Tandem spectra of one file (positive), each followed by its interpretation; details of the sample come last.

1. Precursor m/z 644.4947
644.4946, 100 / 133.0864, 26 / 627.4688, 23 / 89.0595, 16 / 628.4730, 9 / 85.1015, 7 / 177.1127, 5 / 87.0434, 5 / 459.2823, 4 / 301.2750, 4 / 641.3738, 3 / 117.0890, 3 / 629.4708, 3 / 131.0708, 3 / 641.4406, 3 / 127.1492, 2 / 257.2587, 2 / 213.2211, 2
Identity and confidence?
Peaks explained: 627.4688 C32H67O11+, 213.2211 C14H29O+, 131.0708 C6H11O3+, 89.0595 C4H9O2+, 87.0434 C4H7O2+, 85.1015 C6H13+. Likely formula C32H66O11 ([M+NH4]+, ion C32H70NO11+). Likely class: Organooxygen compounds. (p = 0.94). Eluted at 6.6 min.
Ranked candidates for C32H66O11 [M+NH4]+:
CCCCCCCCCCCCOCCOCCOCCOCCOCCOCCOCCOCCOCCOCCO 51%
none of these 49%

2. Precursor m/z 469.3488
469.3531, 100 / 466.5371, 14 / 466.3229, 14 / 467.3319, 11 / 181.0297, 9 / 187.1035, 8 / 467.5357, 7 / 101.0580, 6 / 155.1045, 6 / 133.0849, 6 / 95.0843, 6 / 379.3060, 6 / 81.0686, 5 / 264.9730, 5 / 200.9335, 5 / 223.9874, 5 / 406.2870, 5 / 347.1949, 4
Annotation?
Unknown. Eluted at 7.9 min.

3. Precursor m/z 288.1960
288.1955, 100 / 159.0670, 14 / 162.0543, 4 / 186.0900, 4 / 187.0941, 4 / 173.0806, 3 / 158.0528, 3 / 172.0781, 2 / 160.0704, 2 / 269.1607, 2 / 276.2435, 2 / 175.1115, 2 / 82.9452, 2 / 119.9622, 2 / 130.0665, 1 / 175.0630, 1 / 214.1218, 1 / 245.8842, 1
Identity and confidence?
Peaks explained: 214.1218 C14H16NO+, 186.0900 C12H12NO+, 175.1115 C12H15O+, 162.0543 C9H8NO2+. The ion is C18H26NO2+. Likely class: Quinolines and derivatives. (p = 0.92). Eluted at 5.5 min.

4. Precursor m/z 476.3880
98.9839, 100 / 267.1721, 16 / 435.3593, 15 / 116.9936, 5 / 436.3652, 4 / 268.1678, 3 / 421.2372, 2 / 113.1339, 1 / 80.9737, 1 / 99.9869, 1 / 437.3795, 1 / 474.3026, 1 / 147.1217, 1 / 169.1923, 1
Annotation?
Fragments: 435.3593 C24H52O4P+, 267.1721 C12H28O4P+, 98.9839 H4O4P+. The ion is C26H55NO4P+. (p = 0.97). Eluted at 8.9 min.

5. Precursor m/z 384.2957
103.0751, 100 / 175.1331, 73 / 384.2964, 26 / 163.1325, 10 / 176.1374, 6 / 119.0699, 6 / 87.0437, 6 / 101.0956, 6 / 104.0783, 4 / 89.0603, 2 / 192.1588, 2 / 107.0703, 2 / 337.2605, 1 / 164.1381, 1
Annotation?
Fragments: 175.1331 C9H19O3+, 163.1325 C8H19O3+, 119.0699 C5H11O3+, 103.0751 C5H11O2+. Likely formula C18H38O7 ([M+NH4]+, ion C18H42NO7+). Likely class: Organooxygen compounds. (p = 0.92). Eluted at 5.5 min.
Ranked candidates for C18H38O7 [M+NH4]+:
CCCCOCCOCCOCOCOCCOCCOCCCC (in silico) 21%
none of these 79%

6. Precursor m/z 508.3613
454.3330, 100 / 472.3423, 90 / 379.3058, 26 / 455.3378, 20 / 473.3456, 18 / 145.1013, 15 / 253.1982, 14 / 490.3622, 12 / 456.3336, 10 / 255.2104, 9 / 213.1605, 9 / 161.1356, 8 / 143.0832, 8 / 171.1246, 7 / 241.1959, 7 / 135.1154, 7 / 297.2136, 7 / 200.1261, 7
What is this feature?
Peaks explained: 472.3423 C29H46NO4+, 454.3330 C29H44NO3+, 379.3058 C20H43O6+, 145.1013 C11H13+. Likely formula C29H49NO6 ([M+H]+, ion C29H50NO6+). Likely class: Steroids and steroid derivatives. (p = 0.93). Eluted at 5.1 min.

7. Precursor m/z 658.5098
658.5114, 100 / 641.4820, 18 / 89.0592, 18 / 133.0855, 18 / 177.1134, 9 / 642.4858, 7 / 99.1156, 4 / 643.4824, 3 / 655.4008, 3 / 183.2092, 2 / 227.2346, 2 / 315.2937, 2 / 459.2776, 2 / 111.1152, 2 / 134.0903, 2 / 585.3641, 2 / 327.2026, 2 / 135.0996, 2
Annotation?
Fragments: 641.4820 C33H69O11+, 459.2776 C20H43O11+, 183.2092 C13H27+, 89.0592 C4H9O2+. The ion is C33H72NO11+. Likely class: Organooxygen compounds. (p = 0.99). Eluted at 7.0 min.

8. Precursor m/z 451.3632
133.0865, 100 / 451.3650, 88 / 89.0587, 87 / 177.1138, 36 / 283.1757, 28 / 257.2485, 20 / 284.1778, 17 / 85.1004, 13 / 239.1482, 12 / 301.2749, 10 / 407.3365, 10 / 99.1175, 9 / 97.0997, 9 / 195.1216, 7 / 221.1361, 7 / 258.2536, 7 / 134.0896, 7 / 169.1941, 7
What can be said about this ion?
The ion is C24H51O7+. Likely class: Organooxygen compounds. (p = 1.00). Eluted at 6.7 min.

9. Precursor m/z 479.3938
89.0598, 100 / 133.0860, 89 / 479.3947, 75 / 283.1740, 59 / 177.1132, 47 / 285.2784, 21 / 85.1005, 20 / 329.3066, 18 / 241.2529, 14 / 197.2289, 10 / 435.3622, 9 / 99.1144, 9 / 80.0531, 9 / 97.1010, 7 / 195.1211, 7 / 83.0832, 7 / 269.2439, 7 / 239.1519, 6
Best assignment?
Assigned ions: 285.2784 C18H37O2+, 283.1740 C12H27O7+, 85.1005 C6H13+. Likely formula C26H54O7 ([M+H]+, ion C26H55O7+). Likely class: Organooxygen compounds. (p = 0.97). Eluted at 7.4 min.
Ranked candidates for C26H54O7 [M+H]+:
3,6,9,12,15,18-Hexaoxadotriacontan-1-ol, CCCCCCCCCCCCCCOCCOCCOCCOCCOCCOCCO 47%
none of these 53%

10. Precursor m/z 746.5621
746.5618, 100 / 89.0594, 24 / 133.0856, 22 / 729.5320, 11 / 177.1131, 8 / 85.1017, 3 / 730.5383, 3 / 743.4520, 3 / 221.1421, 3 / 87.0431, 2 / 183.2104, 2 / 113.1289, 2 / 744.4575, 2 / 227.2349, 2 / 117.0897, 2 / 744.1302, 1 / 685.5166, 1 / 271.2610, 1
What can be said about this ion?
Fragment formulas: 729.5320 C37H77O13+, 89.0594 C4H9O2+, 85.1017 C6H13+. Likely formula C37H76O13 ([M+NH4]+, ion C37H80NO13+). Likely class: Organooxygen compounds. (p = 0.93). Eluted at 6.9 min.
Ranked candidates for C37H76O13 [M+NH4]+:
CCCCCCCCCCCCCOCCOCCOCCOCCOCCOCCOCCOCCOCCOCCOCCOCCO 34%
CC(C)CCCCCCCCCCOCCOCCOCCOCCOCCOCCOCCOCCOCCOCCOCCOCCO 6%
none of these 60%

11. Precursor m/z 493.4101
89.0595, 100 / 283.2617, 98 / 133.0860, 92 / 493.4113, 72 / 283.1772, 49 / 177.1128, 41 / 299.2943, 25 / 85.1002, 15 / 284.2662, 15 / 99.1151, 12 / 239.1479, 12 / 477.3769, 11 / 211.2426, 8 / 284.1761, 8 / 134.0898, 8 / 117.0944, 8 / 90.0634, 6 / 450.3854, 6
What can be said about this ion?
Fragment formulas: 477.3769 C26H53O7+, 299.2943 C19H39O2+, 239.1479 C10H23O6+, 85.1002 C6H13+. Likely formula C27H56O7 ([M+H]+, ion C27H57O7+). Likely class: Organooxygen compounds. (p = 0.92). Eluted at 7.7 min.
Ranked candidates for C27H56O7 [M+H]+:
CCCCCCCCCCCCCCCOCCOCCOCCOCCOCCOCCO 45%
none of these 55%

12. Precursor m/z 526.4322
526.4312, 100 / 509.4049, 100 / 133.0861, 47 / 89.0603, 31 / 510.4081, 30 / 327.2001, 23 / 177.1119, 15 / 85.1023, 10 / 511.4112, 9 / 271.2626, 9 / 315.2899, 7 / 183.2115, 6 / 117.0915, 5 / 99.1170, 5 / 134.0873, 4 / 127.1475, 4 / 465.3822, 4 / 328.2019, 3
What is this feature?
Main product ions: 509.4049 C27H57O8+, 327.2001 C14H31O8+, 271.2626 C17H35O2+, 183.2115 C13H27+. Likely formula C27H56O8 ([M+NH4]+, ion C27H60NO8+). Likely class: Organooxygen compounds. (p = 0.91). Eluted at 7.0 min.
Ranked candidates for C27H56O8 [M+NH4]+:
CCCCCCCCCCCCCOCCOCCOCCOCCOCCOCCOCCO 23%
CC(C)CCCCCCCCCCOCCOCCOCCOCCOCCOCCOCCO 16%
none of these 61%

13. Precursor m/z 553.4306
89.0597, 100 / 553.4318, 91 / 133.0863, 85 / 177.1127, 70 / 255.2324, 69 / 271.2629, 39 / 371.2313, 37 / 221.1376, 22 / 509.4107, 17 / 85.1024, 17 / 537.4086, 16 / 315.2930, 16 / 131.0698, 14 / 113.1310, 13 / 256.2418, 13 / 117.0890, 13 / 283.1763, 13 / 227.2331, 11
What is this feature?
Main product ions: 283.1763 C12H27O7+, 271.2629 C17H35O2+, 255.2324 C16H31O2+, 221.1376 C10H21O5+, 131.0698 C6H11O3+, 89.0597 C4H9O2+. Likely formula C29H60O9 ([M+H]+, ion C29H61O9+). Likely class: Organooxygen compounds. (p = 0.91). Eluted at 7.0 min.
Ranked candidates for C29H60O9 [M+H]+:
CCCCCCCCCCCCCOCCOCCOCCOCCOCCOCCOCCOCCO 23%
none of these 77%

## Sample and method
Source: Homo sapiens
Acquired on: maXis impact HD
Sample: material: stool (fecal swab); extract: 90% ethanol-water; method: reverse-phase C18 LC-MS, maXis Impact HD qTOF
Project: American Gut Phase 1 - Metabolomics
